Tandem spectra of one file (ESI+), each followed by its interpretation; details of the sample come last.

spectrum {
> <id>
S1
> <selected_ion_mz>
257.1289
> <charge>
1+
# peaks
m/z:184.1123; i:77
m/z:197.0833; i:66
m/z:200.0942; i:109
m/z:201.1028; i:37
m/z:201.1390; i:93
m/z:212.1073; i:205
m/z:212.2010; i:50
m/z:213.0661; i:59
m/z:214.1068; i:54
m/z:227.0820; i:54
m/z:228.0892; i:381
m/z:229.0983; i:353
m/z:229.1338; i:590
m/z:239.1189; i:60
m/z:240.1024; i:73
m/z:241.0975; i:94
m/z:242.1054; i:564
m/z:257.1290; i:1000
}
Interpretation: Composition C15H17N2O2+; not identified further. Observed at 439 s.
Peak assignments: 184.1123 = C13H14N+ (loss of C2H3NO2) | 197.0833 = C13H11NO+• | 200.0942 = C12H12N2O+• | 201.1028 = C12H13N2O+ (loss of C3H4O) | 201.1390 = C13H17N2+ (loss of C2O2) | 212.1073 = C14H14NO+ (loss of CH3NO) | 213.0661 = C12H9N2O2+ (loss of C3H8) | 227.0820 = C13H11N2O2+ (loss of C2H6) | 228.0892 = C13H12N2O2+• | 229.0983 = C13H13N2O2+ (loss of C2H4) | 229.1338 = C14H17N2O+ (loss of CO) | 239.1189 = C15H15N2O+ (loss of H2O) | 240.1024 = C15H14NO2+ (loss of NH3) | 241.0975 = C14H13N2O2+ (loss of CH4) | 242.1054 = C14H14N2O2+• | 257.1290 = C15H17N2O2+ (precursor)

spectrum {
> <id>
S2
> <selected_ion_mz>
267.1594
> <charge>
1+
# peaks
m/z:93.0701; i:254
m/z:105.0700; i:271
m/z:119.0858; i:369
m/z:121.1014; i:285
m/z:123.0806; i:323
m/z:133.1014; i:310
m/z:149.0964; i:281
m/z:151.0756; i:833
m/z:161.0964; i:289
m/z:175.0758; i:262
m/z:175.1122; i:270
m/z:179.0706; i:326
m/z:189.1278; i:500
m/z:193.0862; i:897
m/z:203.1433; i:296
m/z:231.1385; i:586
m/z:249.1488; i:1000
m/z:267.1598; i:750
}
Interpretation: Composition C15H23O4+; not identified further. Observed at 420 s.
Peak assignments: 93.0701 = C7H9+ | 105.0700 = C8H9+ | 119.0858 = C9H11+ | 121.1014 = C9H13+ | 123.0806 = C8H11O+ | 133.1014 = C10H13+ | 149.0964 = C10H13O+ | 151.0756 = C9H11O2+ | 161.0964 = C11H13O+ | 175.1122 = C12H15O+ (loss of C3H8O3) | 179.0706 = C10H11O3+ (loss of C5H12O) | 189.1278 = C13H17O+ (loss of C2H6O3) | 193.0862 = C11H13O3+ (loss of C4H10O) | 203.1433 = C14H19O+ (loss of CH2O2 + H2O) | 231.1385 = C15H19O2+ (loss of 2 H2O) | 249.1488 = C15H21O3+ (loss of H2O) | 267.1598 = C15H23O4+ (precursor)

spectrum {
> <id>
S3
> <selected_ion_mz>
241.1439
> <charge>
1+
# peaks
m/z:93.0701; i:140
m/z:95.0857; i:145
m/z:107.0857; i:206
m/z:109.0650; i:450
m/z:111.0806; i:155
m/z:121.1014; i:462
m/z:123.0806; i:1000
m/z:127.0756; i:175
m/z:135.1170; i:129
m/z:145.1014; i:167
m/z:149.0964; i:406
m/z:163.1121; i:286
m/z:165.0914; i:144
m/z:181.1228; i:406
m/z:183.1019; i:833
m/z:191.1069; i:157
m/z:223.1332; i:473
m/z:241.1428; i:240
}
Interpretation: Composition C13H21O4+; not identified further. Observed at 437 s.
Peak assignments: 93.0701 = C7H9+ | 95.0857 = C7H11+ | 107.0857 = C8H11+ | 109.0650 = C7H9O+ | 111.0806 = C7H11O+ | 121.1014 = C9H13+ | 123.0806 = C8H11O+ | 127.0756 = C7H11O2+ | 135.1170 = C10H15+ | 145.1014 = C11H13+ (loss of C2H8O4) | 149.0964 = C10H13O+ (loss of C3H8O3) | 163.1121 = C11H15O+ (loss of C2H6O3) | 165.0914 = C10H13O2+ (loss of C3H8O2) | 181.1228 = C11H17O2+ (loss of C2H4O2) | 183.1019 = C10H15O3+ (loss of C3H6O) | 191.1069 = C12H15O2+ (loss of CH6O2) | 223.1332 = C13H19O3+ (loss of H2O) | 241.1428 = C13H21O4+ (precursor)

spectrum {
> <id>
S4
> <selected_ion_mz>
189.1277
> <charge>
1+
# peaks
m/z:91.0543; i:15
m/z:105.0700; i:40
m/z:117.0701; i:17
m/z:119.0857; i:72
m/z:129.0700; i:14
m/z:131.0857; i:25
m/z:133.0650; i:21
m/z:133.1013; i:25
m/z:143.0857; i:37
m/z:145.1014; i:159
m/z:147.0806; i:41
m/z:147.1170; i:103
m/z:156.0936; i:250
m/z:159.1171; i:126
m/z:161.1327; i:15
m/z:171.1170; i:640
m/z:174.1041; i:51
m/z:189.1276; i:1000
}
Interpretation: Composition C13H17O+; not identified further. Observed at 432 s.
Peak assignments: 105.0700 = C8H9+ (loss of C5H8O) | 119.0857 = C9H11+ (loss of C4H6O) | 143.0857 = C11H11+ (loss of C2H6O) | 145.1014 = C11H13+ (loss of C2H4O) | 147.0806 = C10H11O+ (loss of C3H6) | 147.1170 = C11H15+ (loss of C2H2O) | 156.0936 = C12H12+• | 159.1171 = C12H15+ (loss of CH2O) | 171.1170 = C13H15+ (loss of H2O) | 189.1276 = C13H17O+ (precursor)

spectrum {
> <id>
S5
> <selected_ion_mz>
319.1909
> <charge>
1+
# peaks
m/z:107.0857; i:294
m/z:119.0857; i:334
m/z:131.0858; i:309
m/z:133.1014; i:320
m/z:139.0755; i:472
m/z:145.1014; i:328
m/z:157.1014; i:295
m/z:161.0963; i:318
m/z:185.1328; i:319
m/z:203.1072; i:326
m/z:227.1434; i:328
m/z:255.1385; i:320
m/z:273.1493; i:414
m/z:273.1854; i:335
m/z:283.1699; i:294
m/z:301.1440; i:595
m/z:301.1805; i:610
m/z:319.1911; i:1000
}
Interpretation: Composition C19H27O4+; not identified further. Observed at 438 s.
Peak assignments: 107.0857 = C8H11+ | 119.0857 = C9H11+ | 131.0858 = C10H11+ | 133.1014 = C10H13+ | 139.0755 = C8H11O2+ | 145.1014 = C11H13+ | 157.1014 = C12H13+ | 161.0963 = C11H13O+ | 185.1328 = C14H17+ | 203.1072 = C13H15O2+ | 227.1434 = C16H19O+ (loss of C3H8O3) | 255.1385 = C17H19O2+ (loss of C2H8O2) | 273.1493 = C17H21O3+ (loss of C2H6O) | 273.1854 = C18H25O2+ (loss of CH2O2) | 283.1699 = C19H23O2+ (loss of 2 H2O) | 301.1805 = C19H25O3+ (loss of H2O) | 319.1911 = C19H27O4+ (precursor)

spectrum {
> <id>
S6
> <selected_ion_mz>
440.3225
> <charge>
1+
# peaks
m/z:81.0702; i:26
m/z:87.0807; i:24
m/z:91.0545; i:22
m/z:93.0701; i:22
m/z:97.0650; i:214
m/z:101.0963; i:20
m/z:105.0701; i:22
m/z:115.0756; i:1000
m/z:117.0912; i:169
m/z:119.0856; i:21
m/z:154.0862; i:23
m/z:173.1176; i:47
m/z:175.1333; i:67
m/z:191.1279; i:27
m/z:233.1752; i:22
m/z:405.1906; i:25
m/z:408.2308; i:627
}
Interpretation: Ion C21H46NO8+, likely [M+NH4]+ of C21H42O8; structure open. Observed at 439 s.
Peak assignments: 97.0650 = C6H9O+ | 115.0756 = C6H11O2+ | 117.0912 = C6H13O2+ | 173.1176 = C9H17O3+ | 175.1333 = C9H19O3+

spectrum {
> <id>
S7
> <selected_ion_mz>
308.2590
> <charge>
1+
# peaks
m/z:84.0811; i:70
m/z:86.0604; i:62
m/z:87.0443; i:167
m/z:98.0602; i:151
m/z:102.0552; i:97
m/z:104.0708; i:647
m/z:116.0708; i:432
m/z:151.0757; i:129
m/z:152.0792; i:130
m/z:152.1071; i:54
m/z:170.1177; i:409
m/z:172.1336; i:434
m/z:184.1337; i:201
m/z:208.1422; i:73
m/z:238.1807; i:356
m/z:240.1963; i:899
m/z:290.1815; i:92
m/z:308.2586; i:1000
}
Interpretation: Composition C19H34NO2+; not identified further. Observed at 430 s.
Peak assignments: 84.0811 = C5H10N+ | 86.0604 = C4H8NO+ | 87.0443 = C4H7O2+ | 98.0602 = C5H8NO+ | 102.0552 = C4H8NO2+ | 104.0708 = C4H10NO2+ | 116.0708 = C5H10NO2+ | 151.0757 = C9H11O2+ | 152.1071 = C9H14NO+ | 170.1177 = C9H16NO2+ | 172.1336 = C9H18NO2+ | 184.1337 = C10H18NO2+ | 238.1807 = C14H24NO2+ (loss of C5H10) | 240.1963 = C14H26NO2+ (loss of C5H8) | 308.2586 = C19H34NO2+ (precursor)

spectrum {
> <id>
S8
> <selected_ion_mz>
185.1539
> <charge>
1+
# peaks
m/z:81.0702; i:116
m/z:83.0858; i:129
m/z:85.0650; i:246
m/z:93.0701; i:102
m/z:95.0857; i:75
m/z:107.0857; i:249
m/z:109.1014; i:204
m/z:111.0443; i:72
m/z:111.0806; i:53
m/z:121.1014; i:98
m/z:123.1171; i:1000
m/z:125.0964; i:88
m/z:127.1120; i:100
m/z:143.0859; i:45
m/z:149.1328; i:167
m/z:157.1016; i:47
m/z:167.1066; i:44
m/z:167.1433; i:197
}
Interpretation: Composition C11H21O2+; not identified further. Observed at 440 s.
Peak assignments: 81.0702 = C6H9+ | 83.0858 = C6H11+ | 85.0650 = C5H9O+ | 93.0701 = C7H9+ (loss of C4H12O2) | 95.0857 = C7H11+ (loss of C4H10O2) | 107.0857 = C8H11+ (loss of C3H10O2) | 109.1014 = C8H13+ (loss of C3H8O2) | 111.0806 = C7H11O+ (loss of C4H10O) | 121.1014 = C9H13+ (loss of C2H8O2) | 123.1171 = C9H15+ (loss of C2H6O2) | 125.0964 = C8H13O+ (loss of C3H8O) | 127.1120 = C8H15O+ (loss of C3H6O) | 149.1328 = C11H17+ (loss of 2 H2O) | 167.1433 = C11H19O+ (loss of H2O)

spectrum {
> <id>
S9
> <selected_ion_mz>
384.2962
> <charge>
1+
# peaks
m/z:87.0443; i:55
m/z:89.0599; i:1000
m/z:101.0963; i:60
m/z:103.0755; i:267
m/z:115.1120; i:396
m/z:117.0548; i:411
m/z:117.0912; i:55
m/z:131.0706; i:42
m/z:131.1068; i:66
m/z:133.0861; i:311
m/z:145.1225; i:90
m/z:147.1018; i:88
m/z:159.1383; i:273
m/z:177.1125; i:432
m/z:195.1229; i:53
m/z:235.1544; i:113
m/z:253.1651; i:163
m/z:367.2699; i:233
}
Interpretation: Ion C18H42NO7+, likely [M+NH4]+ of C18H38O7; structure open. Likely class: Organooxygen compounds. Observed at 440 s.
Peak assignments: 87.0443 = C4H7O2+ | 89.0599 = C4H9O2+ | 101.0963 = C6H13O+ | 103.0755 = C5H11O2+ | 115.1120 = C7H15O+ | 117.0548 = C5H9O3+ | 117.0912 = C6H13O2+ | 131.0706 = C6H11O3+ | 131.1068 = C7H15O2+ | 133.0861 = C6H13O3+ | 145.1225 = C8H17O2+ | 147.1018 = C7H15O3+ | 159.1383 = C9H19O2+ | 177.1125 = C8H17O4+ | 195.1229 = C8H19O5+ | 253.1651 = C11H25O6+ | 367.2699 = C18H39O7+ (loss of NH3)

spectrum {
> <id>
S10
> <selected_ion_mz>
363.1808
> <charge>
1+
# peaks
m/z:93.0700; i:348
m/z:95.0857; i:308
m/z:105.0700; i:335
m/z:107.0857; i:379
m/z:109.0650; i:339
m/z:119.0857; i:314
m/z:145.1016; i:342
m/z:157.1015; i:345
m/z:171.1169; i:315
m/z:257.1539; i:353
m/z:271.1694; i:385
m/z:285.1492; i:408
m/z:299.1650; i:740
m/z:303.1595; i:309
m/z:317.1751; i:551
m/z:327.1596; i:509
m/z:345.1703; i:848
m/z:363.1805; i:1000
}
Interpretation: Ion C20H27O6+, likely [M+H]+ of C20H26O6; structure open. Observed at 421 s.
Peak assignments: 93.0700 = C7H9+ | 95.0857 = C7H11+ | 105.0700 = C8H9+ | 107.0857 = C8H11+ | 109.0650 = C7H9O+ | 119.0857 = C9H11+ | 145.1016 = C11H13+ | 157.1015 = C12H13+ | 171.1169 = C13H15+ | 257.1539 = C17H21O2+ | 271.1694 = C18H23O2+ (loss of C2H4O4) | 285.1492 = C18H21O3+ (loss of C2H6O3) | 299.1650 = C19H23O3+ (loss of CH2O2 + H2O) | 303.1595 = C18H23O4+ (loss of C2H4O2) | 317.1751 = C19H25O4+ (loss of CH2O2) | 327.1596 = C20H23O4+ (loss of 2 H2O) | 345.1703 = C20H25O5+ (loss of H2O) | 363.1805 = C20H27O6+ (precursor)

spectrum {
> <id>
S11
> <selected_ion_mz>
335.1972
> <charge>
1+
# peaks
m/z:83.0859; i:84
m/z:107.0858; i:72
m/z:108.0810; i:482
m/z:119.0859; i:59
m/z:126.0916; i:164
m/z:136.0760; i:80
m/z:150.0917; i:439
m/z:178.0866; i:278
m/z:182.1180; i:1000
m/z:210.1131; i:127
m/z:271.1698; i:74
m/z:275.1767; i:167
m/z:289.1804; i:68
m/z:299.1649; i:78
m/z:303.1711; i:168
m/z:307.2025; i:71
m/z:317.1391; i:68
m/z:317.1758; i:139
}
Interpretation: Composition C18H27N2O4+; not identified further. Observed at 431 s.
Peak assignments: 83.0859 = C6H11+ | 107.0858 = C8H11+ | 108.0810 = C7H10N+ | 119.0859 = C9H11+ | 126.0916 = C7H12NO+ | 136.0760 = C8H10NO+ | 150.0917 = C9H12NO+ | 178.0866 = C10H12NO2+ | 182.1180 = C10H16NO2+ | 210.1131 = C11H16NO3+ | 275.1767 = C16H23N2O2+ (loss of C2H4O2) | 303.1711 = C17H23N2O3+ (loss of CH4O) | 307.2025 = C17H27N2O3+ (loss of CO)

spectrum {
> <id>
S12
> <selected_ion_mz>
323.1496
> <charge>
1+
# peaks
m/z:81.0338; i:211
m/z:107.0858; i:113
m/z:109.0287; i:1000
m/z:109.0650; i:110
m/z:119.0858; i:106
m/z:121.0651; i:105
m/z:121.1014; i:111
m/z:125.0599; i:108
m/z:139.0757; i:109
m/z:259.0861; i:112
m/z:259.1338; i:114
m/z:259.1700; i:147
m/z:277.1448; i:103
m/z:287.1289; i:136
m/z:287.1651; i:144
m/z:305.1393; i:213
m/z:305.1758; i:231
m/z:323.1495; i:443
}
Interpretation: Ion C17H23O6+, likely [M+H]+ of C17H22O6; structure open. Observed at 424 s.
Peak assignments: 81.0338 = C5H5O+ | 107.0858 = C8H11+ | 109.0287 = C6H5O2+ | 109.0650 = C7H9O+ | 119.0858 = C9H11+ | 121.0651 = C8H9O+ | 121.1014 = C9H13+ | 125.0599 = C7H9O2+ | 139.0757 = C8H11O2+ | 259.1338 = C16H19O3+ (loss of CH2O2 + H2O) | 277.1448 = C16H21O4+ (loss of CH2O2) | 287.1289 = C17H19O4+ (loss of 2 H2O) | 305.1393 = C17H21O5+ (loss of H2O) | 323.1495 = C17H23O6+ (precursor)

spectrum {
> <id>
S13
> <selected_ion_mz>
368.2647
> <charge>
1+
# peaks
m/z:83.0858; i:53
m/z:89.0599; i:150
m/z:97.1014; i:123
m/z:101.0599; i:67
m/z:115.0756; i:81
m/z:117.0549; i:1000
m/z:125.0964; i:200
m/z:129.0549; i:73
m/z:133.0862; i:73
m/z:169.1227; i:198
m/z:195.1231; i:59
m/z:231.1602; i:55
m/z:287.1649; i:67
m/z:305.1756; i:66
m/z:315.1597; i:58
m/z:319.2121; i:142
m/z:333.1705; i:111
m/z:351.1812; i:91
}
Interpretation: Ion C17H38NO7+, likely [M+NH4]+ of C17H34O7; structure open. Observed at 441 s.
Peak assignments: 83.0858 = C6H11+ | 89.0599 = C4H9O2+ | 97.1014 = C7H13+ | 101.0599 = C5H9O2+ | 115.0756 = C6H11O2+ | 117.0549 = C5H9O3+ | 125.0964 = C8H13O+ | 129.0549 = C6H9O3+ | 133.0862 = C6H13O3+ | 169.1227 = C10H17O2+ | 195.1231 = C8H19O5+ | 319.2121 = C16H31O6+ (loss of CH7NO)

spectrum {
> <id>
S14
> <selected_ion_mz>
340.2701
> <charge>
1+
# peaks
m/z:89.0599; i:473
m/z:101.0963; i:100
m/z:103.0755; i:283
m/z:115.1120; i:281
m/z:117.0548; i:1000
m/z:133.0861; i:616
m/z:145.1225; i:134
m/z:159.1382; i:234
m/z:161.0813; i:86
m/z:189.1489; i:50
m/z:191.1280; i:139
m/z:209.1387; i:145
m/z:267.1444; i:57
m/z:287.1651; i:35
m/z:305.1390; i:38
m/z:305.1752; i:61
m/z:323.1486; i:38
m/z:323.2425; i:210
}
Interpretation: Ion C16H38NO6+, likely [M+NH4]+ of C16H34O6; structure open. Likely class: Organooxygen compounds. Observed at 435 s.
Peak assignments: 89.0599 = C4H9O2+ | 101.0963 = C6H13O+ | 103.0755 = C5H11O2+ | 115.1120 = C7H15O+ | 117.0548 = C5H9O3+ | 133.0861 = C6H13O3+ | 145.1225 = C8H17O2+ | 159.1382 = C9H19O2+ | 161.0813 = C7H13O4+ | 209.1387 = C9H21O5+ | 323.2425 = C16H35O6+ (loss of NH3)

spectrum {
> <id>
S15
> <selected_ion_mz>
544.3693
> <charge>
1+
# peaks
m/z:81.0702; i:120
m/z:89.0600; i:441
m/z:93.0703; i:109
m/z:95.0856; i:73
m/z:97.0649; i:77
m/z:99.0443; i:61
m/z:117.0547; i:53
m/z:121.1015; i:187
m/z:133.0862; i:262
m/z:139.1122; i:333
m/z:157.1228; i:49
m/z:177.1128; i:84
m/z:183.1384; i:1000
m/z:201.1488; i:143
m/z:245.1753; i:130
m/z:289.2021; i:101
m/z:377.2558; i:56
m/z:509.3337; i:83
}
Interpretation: Ion C25H54NO11+, likely [M+NH4]+ of C25H50O11; structure open. Observed at 422 s.
Peak assignments: 81.0702 = C6H9+ | 89.0600 = C4H9O2+ | 93.0703 = C7H9+ | 95.0856 = C7H11+ | 97.0649 = C6H9O+ | 99.0443 = C5H7O2+ | 117.0547 = C5H9O3+ | 121.1015 = C9H13+ | 133.0862 = C6H13O3+ | 139.1122 = C9H15O+ | 157.1228 = C9H17O2+ | 177.1128 = C8H17O4+ | 183.1384 = C11H19O2+ | 201.1488 = C11H21O3+ | 245.1753 = C13H25O4+ | 289.2021 = C15H29O5+ | 509.3337 = C25H49O10+ (loss of H2O + NH3)

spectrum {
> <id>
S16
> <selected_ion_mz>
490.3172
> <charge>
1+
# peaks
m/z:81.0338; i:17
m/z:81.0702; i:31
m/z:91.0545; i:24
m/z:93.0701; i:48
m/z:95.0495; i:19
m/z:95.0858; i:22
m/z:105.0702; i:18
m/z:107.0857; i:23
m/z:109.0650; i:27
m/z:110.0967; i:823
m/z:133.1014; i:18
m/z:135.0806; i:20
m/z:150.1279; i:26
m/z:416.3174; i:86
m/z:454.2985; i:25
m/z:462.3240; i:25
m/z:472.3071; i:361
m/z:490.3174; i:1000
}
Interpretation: Composition C28H44NO6+; not identified further. Observed at 431 s.
Peak assignments: 93.0701 = C7H9+ | 110.0967 = C7H12N+ | 416.3174 = C26H42NO3+ (loss of C2H2O3) | 472.3071 = C28H42NO5+ (loss of H2O) | 490.3174 = C28H44NO6+ (precursor)

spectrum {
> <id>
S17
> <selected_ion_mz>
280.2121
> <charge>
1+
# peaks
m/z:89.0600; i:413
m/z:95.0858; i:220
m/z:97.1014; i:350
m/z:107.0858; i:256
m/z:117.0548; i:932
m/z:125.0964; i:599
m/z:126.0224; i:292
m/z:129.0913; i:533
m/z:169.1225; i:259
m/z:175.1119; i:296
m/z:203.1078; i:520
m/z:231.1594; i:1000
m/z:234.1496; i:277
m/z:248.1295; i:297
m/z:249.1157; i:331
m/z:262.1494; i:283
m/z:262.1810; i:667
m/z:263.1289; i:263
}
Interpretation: Ion C13H30NO5+, likely [M+NH4]+ of C13H26O5; structure open. Observed at 421 s.
Peak assignments: 89.0600 = C4H9O2+ | 95.0858 = C7H11+ | 97.1014 = C7H13+ | 107.0858 = C8H11+ | 117.0548 = C5H9O3+ | 125.0964 = C8H13O+ | 129.0913 = C7H13O2+ | 169.1225 = C10H17O2+ | 231.1594 = C12H23O4+ (loss of CH7NO)

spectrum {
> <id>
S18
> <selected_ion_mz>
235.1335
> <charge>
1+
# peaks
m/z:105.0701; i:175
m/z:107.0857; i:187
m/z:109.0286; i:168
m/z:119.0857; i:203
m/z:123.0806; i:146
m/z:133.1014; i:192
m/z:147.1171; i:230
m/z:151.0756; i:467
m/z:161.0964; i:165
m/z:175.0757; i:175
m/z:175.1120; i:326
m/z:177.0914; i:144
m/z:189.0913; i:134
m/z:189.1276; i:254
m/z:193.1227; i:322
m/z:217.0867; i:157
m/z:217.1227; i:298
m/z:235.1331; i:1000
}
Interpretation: Composition C14H19O3+; not identified further. Observed at 435 s.
Peak assignments: 105.0701 = C8H9+ | 107.0857 = C8H11+ | 109.0286 = C6H5O2+ | 119.0857 = C9H11+ | 123.0806 = C8H11O+ | 133.1014 = C10H13+ | 147.1171 = C11H15+ (loss of C3H4O3) | 151.0756 = C9H11O2+ (loss of C5H8O) | 161.0964 = C11H13O+ (loss of C3H6O2) | 175.0757 = C11H11O2+ (loss of C3H8O) | 175.1120 = C12H15O+ (loss of C2H4O2) | 177.0914 = C11H13O2+ (loss of C3H6O) | 189.0913 = C12H13O2+ (loss of C2H6O) | 189.1276 = C13H17O+ (loss of CH2O2) | 193.1227 = C12H17O2+ (loss of C2H2O) | 217.1227 = C14H17O2+ (loss of H2O) | 235.1331 = C14H19O3+ (precursor)

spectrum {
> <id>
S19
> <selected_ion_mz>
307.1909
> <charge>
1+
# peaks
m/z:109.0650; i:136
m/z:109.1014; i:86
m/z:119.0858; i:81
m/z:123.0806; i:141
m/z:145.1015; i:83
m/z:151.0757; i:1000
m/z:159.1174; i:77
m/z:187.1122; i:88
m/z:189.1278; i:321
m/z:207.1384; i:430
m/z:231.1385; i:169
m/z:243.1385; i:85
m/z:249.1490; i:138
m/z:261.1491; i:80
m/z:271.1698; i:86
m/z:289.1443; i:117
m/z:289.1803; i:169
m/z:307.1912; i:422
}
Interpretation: Composition C18H27O4+; not identified further. Observed at 422 s.
Peak assignments: 109.0650 = C7H9O+ | 109.1014 = C8H13+ | 119.0858 = C9H11+ | 123.0806 = C8H11O+ | 145.1015 = C11H13+ | 151.0757 = C9H11O2+ | 159.1174 = C12H15+ | 187.1122 = C13H15O+ | 189.1278 = C13H17O+ | 207.1384 = C13H19O2+ | 231.1385 = C15H19O2+ (loss of C3H8O2) | 243.1385 = C16H19O2+ (loss of C2H8O2) | 249.1490 = C15H21O3+ (loss of C3H6O) | 261.1491 = C16H21O3+ (loss of C2H6O) | 271.1698 = C18H23O2+ (loss of 2 H2O) | 289.1803 = C18H25O3+ (loss of H2O) | 307.1912 = C18H27O4+ (precursor)

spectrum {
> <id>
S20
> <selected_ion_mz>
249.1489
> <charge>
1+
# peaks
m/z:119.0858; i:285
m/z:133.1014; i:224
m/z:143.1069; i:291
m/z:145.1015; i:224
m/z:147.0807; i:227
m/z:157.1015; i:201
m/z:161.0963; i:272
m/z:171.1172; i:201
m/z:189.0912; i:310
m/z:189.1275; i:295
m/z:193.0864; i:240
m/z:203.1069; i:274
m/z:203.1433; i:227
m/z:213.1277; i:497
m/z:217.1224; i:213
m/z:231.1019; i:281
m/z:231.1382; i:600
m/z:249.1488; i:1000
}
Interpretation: Composition C15H21O3+; not identified further. Observed at 419 s.
Peak assignments: 119.0858 = C9H11+ | 133.1014 = C10H13+ | 143.1069 = C8H15O2+ | 145.1015 = C11H13+ | 147.0807 = C10H11O+ | 157.1015 = C12H13+ (loss of C3H8O3) | 161.0963 = C11H13O+ (loss of C4H8O2) | 171.1172 = C13H15+ (loss of C2H6O3) | 189.0912 = C12H13O2+ (loss of C3H8O) | 189.1275 = C13H17O+ (loss of C2H4O2) | 193.0864 = C11H13O3+ (loss of C4H8) | 203.1069 = C13H15O2+ (loss of C2H6O) | 203.1433 = C14H19O+ (loss of CH2O2) | 213.1277 = C15H17O+ (loss of 2 H2O) | 217.1224 = C14H17O2+ (loss of CH4O) | 231.1382 = C15H19O2+ (loss of H2O) | 249.1488 = C15H21O3+ (precursor)

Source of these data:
Source given for the study: environmental samples
Instrument: Q Exactive
Material: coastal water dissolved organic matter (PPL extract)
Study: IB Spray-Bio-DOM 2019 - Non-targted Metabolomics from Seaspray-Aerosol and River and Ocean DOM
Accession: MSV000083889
